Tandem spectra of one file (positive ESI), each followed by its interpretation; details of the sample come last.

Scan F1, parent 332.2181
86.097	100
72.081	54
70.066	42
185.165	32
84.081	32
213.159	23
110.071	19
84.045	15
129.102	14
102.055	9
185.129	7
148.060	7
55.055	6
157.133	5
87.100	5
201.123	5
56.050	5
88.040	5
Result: Fragments: 86.097 C5H12N+, 72.081 C4H10N+. C15H30N3O5+; most likely C15H29N3O5 as [M+H]+. No structure assigned. Retention 120 s.

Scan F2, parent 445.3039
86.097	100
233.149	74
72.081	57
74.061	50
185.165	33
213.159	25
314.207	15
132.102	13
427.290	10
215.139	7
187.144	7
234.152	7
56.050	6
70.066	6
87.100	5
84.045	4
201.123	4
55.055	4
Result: Peaks explained: 233.149 C10H21N2O4+, 86.097 C5H12N+, 74.061 C3H8NO+, 72.081 C4H10N+. C21H41N4O6+; most likely C21H40N4O6 as [M+H]+. No structure assigned. Retention 140 s.

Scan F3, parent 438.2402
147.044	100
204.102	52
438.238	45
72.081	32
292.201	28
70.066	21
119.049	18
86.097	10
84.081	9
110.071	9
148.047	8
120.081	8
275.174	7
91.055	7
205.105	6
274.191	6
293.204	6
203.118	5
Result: Assigned ions: 204.102 C12H14NO2+, 147.044 C9H7O2+, 72.081 C4H10N+. C25H31N3O4, [M+H]+: Dicoumaroyl Spermidine or an isomer (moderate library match). C(CNCCCCNC(=O)C=Cc1ccc(O)cc1)CNC(=O)C=Cc1ccc(O)cc1. Retention 138 s.

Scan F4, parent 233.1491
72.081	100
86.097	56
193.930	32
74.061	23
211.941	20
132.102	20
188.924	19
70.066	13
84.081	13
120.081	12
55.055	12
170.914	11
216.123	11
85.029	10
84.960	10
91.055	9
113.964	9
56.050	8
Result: Fragments: 86.097 C5H12N+, 72.081 C4H10N+. Composition C10H21N2O4+; not identified further. Likely class: Carboxylic acids and derivatives. Retention 92 s.

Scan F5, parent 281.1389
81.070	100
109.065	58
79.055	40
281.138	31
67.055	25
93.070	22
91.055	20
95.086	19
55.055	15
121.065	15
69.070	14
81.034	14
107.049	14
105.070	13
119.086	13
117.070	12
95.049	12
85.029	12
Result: Peaks explained: 109.065 C7H9O+, 93.070 C7H9+, 91.055 C7H7+, 81.070 C6H9+, 79.055 C6H7+, 67.055 C5H7+. C15H21O5+ fits the precursor and fragments; [M+H]+ of C15H20O5. Structure not assigned. Retention 147 s.

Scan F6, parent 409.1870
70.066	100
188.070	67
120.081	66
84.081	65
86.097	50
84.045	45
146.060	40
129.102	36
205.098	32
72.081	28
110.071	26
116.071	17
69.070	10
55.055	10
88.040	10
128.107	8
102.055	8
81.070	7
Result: Fragment formulas: 188.070 C11H10NO2+, 120.081 C8H10N+, 70.066 C4H8N+. Composition C22H25N4O4+; not identified further. Retention 71 s.
Possible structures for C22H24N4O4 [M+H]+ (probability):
  NCC(=O)NC(Cc1ccccc1)C(=O)NC(Cc1c[nH]c2ccccc12)C(=O)O (0.18)
  NC(Cc1ccccc1)C(=O)NCC(=O)NC(Cc1c[nH]c2ccccc12)C(=O)O (0.09)
  none of these (0.73)

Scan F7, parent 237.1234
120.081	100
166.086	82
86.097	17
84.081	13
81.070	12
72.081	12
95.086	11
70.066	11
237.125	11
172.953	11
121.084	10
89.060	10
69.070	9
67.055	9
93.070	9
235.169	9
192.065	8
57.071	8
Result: Fragment formulas: 166.086 C9H12NO2+, 120.081 C8H10N+, 86.097 C5H12N+. C12H17N2O3+; most likely C12H16N2O3 as [M+H]+. No structure assigned. Likely class: Carboxylic acids and derivatives. Retention 86 s.
Possible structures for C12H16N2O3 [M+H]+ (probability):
  Ala-phe, CC(N)C(=O)NC(Cc1ccccc1)C(=O)O (0.26)
  beta-Ala-Phe, NCCC(=O)NC(Cc1ccccc1)C(=O)O (0.05)
  2-[[2-(methylamino)acetyl]amino]-3-phenylpropanoic acid, CNCC(=O)NC(Cc1ccccc1)C(=O)O (in silico) (0.03)
  none of these (0.66)

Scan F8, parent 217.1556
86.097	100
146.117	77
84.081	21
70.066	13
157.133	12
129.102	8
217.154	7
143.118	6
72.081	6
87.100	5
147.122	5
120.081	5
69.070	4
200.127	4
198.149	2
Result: Fragments: 146.117 C7H16NO2+, 86.097 C5H12N+. C10H21N2O3+; most likely C10H20N2O3 as [M+H]+. No structure assigned. Likely class: Carboxylic acids and derivatives. Retention 133 s.

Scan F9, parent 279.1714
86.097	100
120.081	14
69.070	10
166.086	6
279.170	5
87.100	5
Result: Main product ions: 120.081 C8H10N+, 86.097 C5H12N+, 69.070 C5H9+. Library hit: H-Leu-Phe-OH; C15H22N2O3; [M+H]+; CC(C)CC(N)C(=O)NC(Cc1ccccc1)C(=O)O. Isomers are not excluded. Retention 136 s.

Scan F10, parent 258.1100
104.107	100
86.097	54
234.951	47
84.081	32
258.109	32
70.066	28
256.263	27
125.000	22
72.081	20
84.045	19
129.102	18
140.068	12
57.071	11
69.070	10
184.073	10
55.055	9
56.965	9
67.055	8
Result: Fragments: 104.107 C5H14NO+, 86.097 C5H12N+, 84.081 C5H10N+, 70.066 C4H8N+. Composition C8H21NO6P+; not identified further. Retention 61 s.

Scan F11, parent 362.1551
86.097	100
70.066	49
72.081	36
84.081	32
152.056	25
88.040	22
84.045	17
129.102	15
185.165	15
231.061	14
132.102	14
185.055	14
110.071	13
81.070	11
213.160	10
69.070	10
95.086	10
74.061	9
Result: Peaks explained: 152.056 C4H10NO5+, 88.040 C3H6NO2+, 86.097 C5H12N+, 84.081 C5H10N+, 72.081 C4H10N+, 70.066 C4H8N+. C14H24N3O8+; most likely C14H23N3O8 as [M+H]+. No structure assigned. Retention 71 s.
Possible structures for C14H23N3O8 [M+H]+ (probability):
  Asp-Asp-Ile, CCC(C)C(NC(=O)C(CC(=O)O)NC(=O)C(N)CC(=O)O)C(=O)O (0.08)
  Asp-Asp-Leu, CC(C)CC(NC(=O)C(CC(=O)O)NC(=O)C(N)CC(=O)O)C(=O)O (0.06)
  none of these (0.86)

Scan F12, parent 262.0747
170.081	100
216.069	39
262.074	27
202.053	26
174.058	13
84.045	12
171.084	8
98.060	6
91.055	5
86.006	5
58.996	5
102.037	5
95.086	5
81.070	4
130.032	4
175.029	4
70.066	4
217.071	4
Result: Assigned ions: 216.069 C9H14NO3S+, 202.053 C8H12NO3S+, 170.081 C8H12NO3+. Composition C10H16NO5S+; not identified further. Likely class: Carboxylic acids and derivatives. Retention 148 s.
Possible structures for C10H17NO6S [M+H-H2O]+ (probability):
  O=C(O)CCCC(NC(CCS)C(=O)O)C(=O)O (0.06)
  CSCCC(NC(CCC(=O)O)C(=O)O)C(=O)O (0.04)
  none of these (0.90)

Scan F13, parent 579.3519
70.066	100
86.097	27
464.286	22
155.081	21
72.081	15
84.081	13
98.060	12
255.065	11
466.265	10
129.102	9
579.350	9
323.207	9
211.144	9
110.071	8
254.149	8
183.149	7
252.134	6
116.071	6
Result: Fragment formulas: 86.097 C5H12N+, 70.066 C4H8N+. C28H47N6O7+; most likely C28H46N6O7 as [M+H]+. No structure assigned. Likely class: Polypeptides. Retention 135 s.

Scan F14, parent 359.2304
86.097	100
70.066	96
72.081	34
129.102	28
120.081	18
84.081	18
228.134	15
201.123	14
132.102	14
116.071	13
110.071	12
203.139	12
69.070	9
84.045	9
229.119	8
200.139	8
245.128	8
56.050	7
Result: Peaks explained: 129.102 C6H13N2O+, 120.081 C8H10N+, 86.097 C5H12N+, 84.081 C5H10N+, 72.081 C4H10N+, 70.066 C4H8N+. C16H31N4O5+; most likely C16H30N4O5 as [M+H]+. No structure assigned. Retention 136 s.

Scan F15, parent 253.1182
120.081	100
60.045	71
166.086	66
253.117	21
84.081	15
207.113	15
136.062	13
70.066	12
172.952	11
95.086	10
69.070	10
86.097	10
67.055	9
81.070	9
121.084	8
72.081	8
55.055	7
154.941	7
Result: Neutral losses: C3H5NO2 (a serine residue) to 166.086. Diagnostic: 120.081 phenylalanine immonium. Formula C12H16N2O4, ion [M+H]+. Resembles Ser-phe (NC(CO)C(=O)NC(Cc1ccccc1)C(=O)O) but not peak for peak; possibly an isomer. Retention 64 s.

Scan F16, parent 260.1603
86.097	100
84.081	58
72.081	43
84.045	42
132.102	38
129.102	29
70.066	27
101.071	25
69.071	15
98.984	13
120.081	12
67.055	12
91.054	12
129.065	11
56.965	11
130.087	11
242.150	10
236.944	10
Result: Main product ions: 86.097 C5H12N+, 84.081 C5H10N+, 72.081 C4H10N+. C11H22N3O4+; most likely C11H21N3O4 as [M+H]+. No structure assigned. Retention 73 s.
Possible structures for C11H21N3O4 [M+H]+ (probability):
  Gln-Ile, CCC(C)C(NC(=O)C(N)CCC(N)=O)C(=O)O (0.32)
  Gln-Leu, CC(C)CC(NC(=O)C(N)CCC(N)=O)C(=O)O (0.04)
  none of these (0.64)

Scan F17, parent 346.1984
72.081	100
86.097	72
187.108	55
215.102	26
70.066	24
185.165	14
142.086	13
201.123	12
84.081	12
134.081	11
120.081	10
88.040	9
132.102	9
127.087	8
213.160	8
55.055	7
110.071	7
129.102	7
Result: Peaks explained: 215.102 C9H15N2O4+, 187.108 C8H15N2O3+, 185.165 C10H21N2O+, 86.097 C5H12N+, 72.081 C4H10N+, 70.066 C4H8N+. C15H28N3O6+; most likely C15H27N3O6 as [M+H]+. No structure assigned. Retention 134 s.
Possible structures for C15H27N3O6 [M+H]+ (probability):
  Val-Asp-Ile, CCC(C)C(NC(=O)C(CC(=O)O)NC(=O)C(N)C(C)C)C(=O)O (0.09)
  Val-Asp-Leu, CC(C)CC(NC(=O)C(CC(=O)O)NC(=O)C(N)C(C)C)C(=O)O (0.07)
  none of these (0.84)

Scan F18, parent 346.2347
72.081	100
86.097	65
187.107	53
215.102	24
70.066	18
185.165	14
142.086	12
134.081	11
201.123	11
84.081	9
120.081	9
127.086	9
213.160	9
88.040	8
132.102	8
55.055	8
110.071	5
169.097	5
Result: Fragment formulas: 86.097 C5H12N+, 72.081 C4H10N+. C16H32N3O5+; most likely C16H31N3O5 as [M+H]+. No structure assigned. Retention 133 s.

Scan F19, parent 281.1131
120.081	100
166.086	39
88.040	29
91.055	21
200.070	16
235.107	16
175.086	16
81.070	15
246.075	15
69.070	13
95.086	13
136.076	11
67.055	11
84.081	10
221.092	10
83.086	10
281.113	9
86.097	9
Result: Characteristic ions: 120.081 phenylalanine immonium, 91.055 benzyl/tropylium. C13H16N2O5, [M+H]+: Asp-Phe or an isomer (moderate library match). NC(CC(=O)O)C(O)=NC(Cc1ccccc1)C(=O)O. Retention 61 s.

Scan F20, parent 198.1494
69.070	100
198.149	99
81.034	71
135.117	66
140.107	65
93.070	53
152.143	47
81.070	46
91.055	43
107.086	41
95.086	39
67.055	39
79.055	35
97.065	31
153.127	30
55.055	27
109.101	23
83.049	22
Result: Peaks explained: 140.107 C8H14NO+, 135.117 C10H15+, 81.034 C5H5O+, 69.070 C5H9+. Composition C11H20NO2+; not identified further. Retention 148 s.

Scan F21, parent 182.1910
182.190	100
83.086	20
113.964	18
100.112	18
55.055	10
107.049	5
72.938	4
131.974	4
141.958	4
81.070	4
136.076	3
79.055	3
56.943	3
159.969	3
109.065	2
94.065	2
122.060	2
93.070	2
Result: Peaks explained: 100.112 C6H14N+, 83.086 C6H11+, 55.055 C4H7+. Composition C12H24N+; not identified further. Likely class: Organonitrogen compounds. Retention 141 s.

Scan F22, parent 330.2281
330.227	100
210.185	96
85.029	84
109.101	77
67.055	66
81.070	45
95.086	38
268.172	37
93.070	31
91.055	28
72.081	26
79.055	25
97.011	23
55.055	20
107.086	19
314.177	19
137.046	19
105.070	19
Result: Level 3: CAR 10:1;O | C17H31NO5 | [M+H]+. Only the carbons, unsaturation and extra oxygens of the chain are known. Retention 147 s.

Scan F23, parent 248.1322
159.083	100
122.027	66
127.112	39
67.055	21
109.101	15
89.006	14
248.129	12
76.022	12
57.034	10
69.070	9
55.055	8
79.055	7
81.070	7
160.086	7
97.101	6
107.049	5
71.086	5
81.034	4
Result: Assigned ions: 159.083 C8H15OS+, 127.112 C8H15O+, 122.027 C3H8NO2S+, 67.055 C5H7+. C11H22NO3S+; most likely C11H21NO3S as [M+H]+. No structure assigned. Retention 143 s.
Possible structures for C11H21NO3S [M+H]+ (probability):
  CCCCCC(=O)CCSCC(N)C(=O)O (in silico) (0.16)
  none of these (0.84)

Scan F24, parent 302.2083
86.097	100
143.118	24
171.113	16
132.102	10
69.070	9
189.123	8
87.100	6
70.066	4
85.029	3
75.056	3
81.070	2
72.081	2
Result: Fragments: 171.113 C8H15N2O2+, 143.118 C7H15N2O+, 86.097 C5H12N+. C14H28N3O4+; most likely C14H27N3O4 as [M+H]+. No structure assigned. Retention 137 s.
Possible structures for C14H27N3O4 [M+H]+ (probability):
  Gly-Ile-Ile, CCC(C)C(NC(=O)C(NC(=O)CN)C(C)CC)C(=O)O (0.17)
  Gly-Leu-Ile, CCC(C)C(NC(=O)C(CC(C)C)NC(=O)CN)C(=O)O (0.05)
  Gly-Ile-Leu, CCC(C)C(NC(=O)CN)C(=O)NC(CC(C)C)C(=O)O (0.04)
  none of these (0.74)

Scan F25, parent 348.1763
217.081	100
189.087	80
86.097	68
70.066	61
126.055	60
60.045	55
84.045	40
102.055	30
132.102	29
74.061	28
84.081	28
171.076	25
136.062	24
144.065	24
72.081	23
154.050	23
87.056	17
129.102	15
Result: Fragments: 217.081 C8H13N2O5+, 189.087 C7H13N2O4+, 86.097 C5H12N+, 70.066 C4H8N+. C14H26N3O7+; most likely C14H25N3O7 as [M+H]+. No structure assigned. Retention 84 s.

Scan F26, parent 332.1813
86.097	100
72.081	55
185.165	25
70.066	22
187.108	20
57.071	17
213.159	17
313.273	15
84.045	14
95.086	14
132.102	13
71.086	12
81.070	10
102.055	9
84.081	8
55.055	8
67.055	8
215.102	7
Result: Main product ions: 185.165 C10H21N2O+, 86.097 C5H12N+, 72.081 C4H10N+. C14H26N3O6+; most likely C14H25N3O6 as [M+H]+. No structure assigned. Retention 109 s.

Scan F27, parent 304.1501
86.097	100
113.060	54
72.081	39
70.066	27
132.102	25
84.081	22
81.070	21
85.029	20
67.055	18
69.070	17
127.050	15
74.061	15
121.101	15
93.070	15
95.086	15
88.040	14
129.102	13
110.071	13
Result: Peaks explained: 113.060 C6H9O2+, 86.097 C5H12N+. C12H22N3O6+; most likely C12H21N3O6 as [M+H]+. No structure assigned. Retention 69 s.
Possible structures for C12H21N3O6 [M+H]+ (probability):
  Gly-Asp-Ile, CCC(C)C(NC(=O)C(CC(=O)O)NC(=O)CN)C(=O)O (0.08)
  Gly-Asp-Leu, CC(C)CC(NC(=O)C(CC(=O)O)NC(=O)CN)C(=O)O (0.05)
  none of these (0.87)

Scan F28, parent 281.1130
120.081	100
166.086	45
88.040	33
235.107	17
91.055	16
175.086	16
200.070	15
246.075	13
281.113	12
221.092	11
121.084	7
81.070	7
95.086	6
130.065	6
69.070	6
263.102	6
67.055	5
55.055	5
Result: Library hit: Asp-Phe; C13H16N2O5; [M+H]+; NC(CC(=O)O)C(O)=NC(Cc1ccccc1)C(=O)O. Retention 94 s.

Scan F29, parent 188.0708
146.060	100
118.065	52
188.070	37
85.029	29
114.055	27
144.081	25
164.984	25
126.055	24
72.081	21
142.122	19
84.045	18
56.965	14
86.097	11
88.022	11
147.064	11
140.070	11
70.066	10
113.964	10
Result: Main product ions: 146.060 C9H8NO+, 118.065 C8H8N+, 85.029 C4H5O2+. Composition C11H10NO2+; not identified further. Retention 93 s.

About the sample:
Source: Mus musculus
MS platform: Q Exactive Plus
Run details: method: C8 column, positive mode, Q Exactive Plus; time: 17 days after infection; material: oesophagus; health: acute Chagas disease; treatment: infected, vehicle (water); strain: C3H/HeJ
Dataset: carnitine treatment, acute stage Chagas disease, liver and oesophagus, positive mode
